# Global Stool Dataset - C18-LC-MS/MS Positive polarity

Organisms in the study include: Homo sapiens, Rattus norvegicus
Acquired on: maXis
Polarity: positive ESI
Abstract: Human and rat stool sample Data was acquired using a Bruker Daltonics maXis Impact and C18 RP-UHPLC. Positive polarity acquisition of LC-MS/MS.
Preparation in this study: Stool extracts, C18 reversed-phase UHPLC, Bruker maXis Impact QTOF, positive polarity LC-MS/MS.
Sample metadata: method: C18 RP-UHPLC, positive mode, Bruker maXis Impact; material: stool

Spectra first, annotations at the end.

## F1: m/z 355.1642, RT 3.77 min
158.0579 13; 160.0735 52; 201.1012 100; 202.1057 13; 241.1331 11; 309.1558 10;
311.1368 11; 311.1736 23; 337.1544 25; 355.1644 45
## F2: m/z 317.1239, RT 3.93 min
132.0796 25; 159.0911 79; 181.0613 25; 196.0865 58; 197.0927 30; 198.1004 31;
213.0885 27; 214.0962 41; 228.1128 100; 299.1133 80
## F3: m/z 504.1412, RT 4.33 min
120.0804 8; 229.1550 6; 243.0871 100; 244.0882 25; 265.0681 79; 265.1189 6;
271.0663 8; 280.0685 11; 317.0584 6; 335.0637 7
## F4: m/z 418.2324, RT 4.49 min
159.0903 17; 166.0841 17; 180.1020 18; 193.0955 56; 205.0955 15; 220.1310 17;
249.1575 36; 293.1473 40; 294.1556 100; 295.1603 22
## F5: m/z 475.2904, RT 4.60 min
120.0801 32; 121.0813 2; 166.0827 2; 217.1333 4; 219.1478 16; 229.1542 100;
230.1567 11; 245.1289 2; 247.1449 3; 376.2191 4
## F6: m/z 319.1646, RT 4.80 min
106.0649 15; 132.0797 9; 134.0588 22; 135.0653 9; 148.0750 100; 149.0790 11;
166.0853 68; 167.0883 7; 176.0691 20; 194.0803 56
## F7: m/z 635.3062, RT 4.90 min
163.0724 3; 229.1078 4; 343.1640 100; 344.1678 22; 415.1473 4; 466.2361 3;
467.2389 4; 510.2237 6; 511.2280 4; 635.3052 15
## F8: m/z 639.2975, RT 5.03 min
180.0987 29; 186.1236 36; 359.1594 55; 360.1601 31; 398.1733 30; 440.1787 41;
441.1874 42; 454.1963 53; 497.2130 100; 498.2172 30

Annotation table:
F1 (355.1642): Composition C20H23N2O4+; not identified further.
Peak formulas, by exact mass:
  m/z 355.1644 C20H23N2O4+ precursor
  m/z 337.1544 C20H21N2O3+ loss of H2O
  m/z 311.1736 C19H23N2O2+ loss of CO2
  m/z 311.1368 C18H19N2O3+ loss of C2H4O
  m/z 241.1331 C15H17N2O+ loss of C5H6O3
  m/z 201.1012 C12H13N2O+ loss of C8H10O3
F2 (317.1239): Ion C15H17N4O4+, likely [M+H]+ of C15H16N4O4; structure open.
Peak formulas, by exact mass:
  m/z 299.1133 C15H15N4O3+ loss of H2O
  m/z 228.1128 C13H14N3O+ loss of C2H3NO3
  m/z 214.0962 C12H12N3O+ loss of C3H5NO3
  m/z 213.0885 C12H11N3O+•
  m/z 196.0865 C12H10N3+ loss of C3H7NO4
  m/z 159.0911 C10H11N2+ loss of C5H6N2O4
  m/z 132.0796 C9H10N+ loss of C6H7N3O4
F3 (504.1412): No annotation.
F4 (418.2324): No annotation.
F5 (475.2904): Ion C25H39N4O5+, likely [M+H]+ of C25H38N4O5; structure open.
Possible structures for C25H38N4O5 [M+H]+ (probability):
  0.12 CCC(C)C(NC(=O)C1CCCN1C(=O)C(Cc1ccccc1)NC(=O)C(N)C(C)C)C(=O)O (in silico)
  0.05 CC(C)CC(NC(=O)C1CCCN1C(=O)C(Cc1ccccc1)NC(=O)C(N)C(C)C)C(=O)O (in silico)
  0.83 other
Peak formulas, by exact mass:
  m/z 229.1542 C11H21N2O3+
  m/z 219.1478 C13H19N2O+
  m/z 120.0801 C8H10N+
F6 (319.1646): Ion C17H23N2O4+, likely [M+H]+ of C17H22N2O4; structure open.
Peak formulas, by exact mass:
  m/z 194.0803 C10H12NO3+ loss of C7H11NO
  m/z 176.0691 C10H10NO2+ loss of C7H13NO2
  m/z 166.0853 C9H12NO2+ loss of C8H11NO2
  m/z 148.0750 C9H10NO+ loss of C8H13NO3
  m/z 135.0653 C5H11O4+ loss of C12H12N2
  m/z 134.0588 C8H8NO+ loss of C9H15NO3
  m/z 132.0797 C9H10N+ loss of C8H13NO4
  m/z 106.0649 C7H8N+
F7 (635.3062): Unknown.
F8 (639.2975): Unassigned.
